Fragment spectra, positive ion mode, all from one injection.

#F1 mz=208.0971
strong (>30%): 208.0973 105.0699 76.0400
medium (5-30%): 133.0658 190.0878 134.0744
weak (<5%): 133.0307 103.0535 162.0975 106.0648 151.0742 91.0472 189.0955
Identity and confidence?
The ion is C11H14NO3+. Likely class: Carboxylic acids and derivatives. It comes off at 166 s.
Assigned peaks: 208.0973: C11H14NO3+ precursor | 190.0878: C11H12NO2+ (H2O lost) | 151.0742: C9H11O2+ (C2H3NO lost) | 133.0658: C9H9O+ (C2H5NO2 lost) | 106.0648: C7H8N+ | 105.0699: C8H9+ | 103.0535: C8H7+ | 76.0400: C2H6NO2+

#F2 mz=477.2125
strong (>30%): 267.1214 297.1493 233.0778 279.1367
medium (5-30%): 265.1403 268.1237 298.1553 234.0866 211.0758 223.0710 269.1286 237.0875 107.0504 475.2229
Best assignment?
Likely formula C25H32O9 ([M+H]+, ion C25H33O9+). It comes off at 200 s.
Assigned peaks: 297.1493: C19H21O3+ | 279.1367: C19H19O2+ | 267.1214: C14H19O5+ | 211.0758: C14H11O2+ | 107.0504: C7H7O+

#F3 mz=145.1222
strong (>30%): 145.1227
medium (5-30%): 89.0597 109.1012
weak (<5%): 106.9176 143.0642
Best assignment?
Likely formula C8H16O2 ([M+H]+, ion C8H17O2+). It comes off at 276 s.
Assigned peaks: 145.1227: C8H17O2+ precursor | 109.1012: C8H13+ (2 H2O lost)
Ranked candidates for C8H16O2 [M+H]+: octanoate, CCCCCCCC(=O)O (0.25) | Isobutyl butyrate, CCCC(=O)OCC(C)C (0.14) | Butyl butyrate, CCCCOC(=O)CCC (0.08) | Isobutyl isobutyrate, CC(C)COC(=O)C(C)C (0.07) | not listed (0.46)

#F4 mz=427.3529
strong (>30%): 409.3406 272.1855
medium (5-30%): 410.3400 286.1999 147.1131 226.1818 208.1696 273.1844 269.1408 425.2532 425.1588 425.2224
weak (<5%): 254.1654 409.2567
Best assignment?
Ion C24H47N2O4+; neutral C24H46N2O4, RDBE 3; structure open. It comes off at 291 s.
Assigned peaks: 409.3406: C24H45N2O3+ (H2O lost) | 286.1999: C15H28NO4+ | 272.1855: C14H26NO4+ | 226.1818: C13H24NO2+ | 208.1696: C13H22NO+ | 147.1131: C6H15N2O2+

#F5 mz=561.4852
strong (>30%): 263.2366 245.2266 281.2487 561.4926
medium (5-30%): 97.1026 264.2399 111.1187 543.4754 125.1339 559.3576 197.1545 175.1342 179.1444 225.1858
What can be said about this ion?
The ion is C36H65O4+. Likely class: Fatty Acyls. It comes off at 439 s.
Assigned peaks: 561.4926: C36H65O4+ precursor | 543.4754: C36H63O3+ (H2O lost) | 281.2487: C18H33O2+ | 263.2366: C18H31O+ | 245.2266: C18H29+ | 225.1858: C14H25O2+ | 197.1545: C12H21O2+ | 179.1444: C12H19O+ | 175.1342: C9H19O3+ | 125.1339: C9H17+ | 111.1187: C8H15+ | 97.1026: C7H13+

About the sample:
Organism: Homo sapiens
Mass spectrometer: maXis
Study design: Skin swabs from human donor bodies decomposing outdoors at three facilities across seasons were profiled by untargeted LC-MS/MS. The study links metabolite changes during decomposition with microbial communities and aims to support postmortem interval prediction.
Sample metadata: extract: 80% methanol; material: skin swab; treatment: decomposition of donor body outdoors; method: reverse phase C18, positive ESI, maXis II; clinical group: deceased
Project: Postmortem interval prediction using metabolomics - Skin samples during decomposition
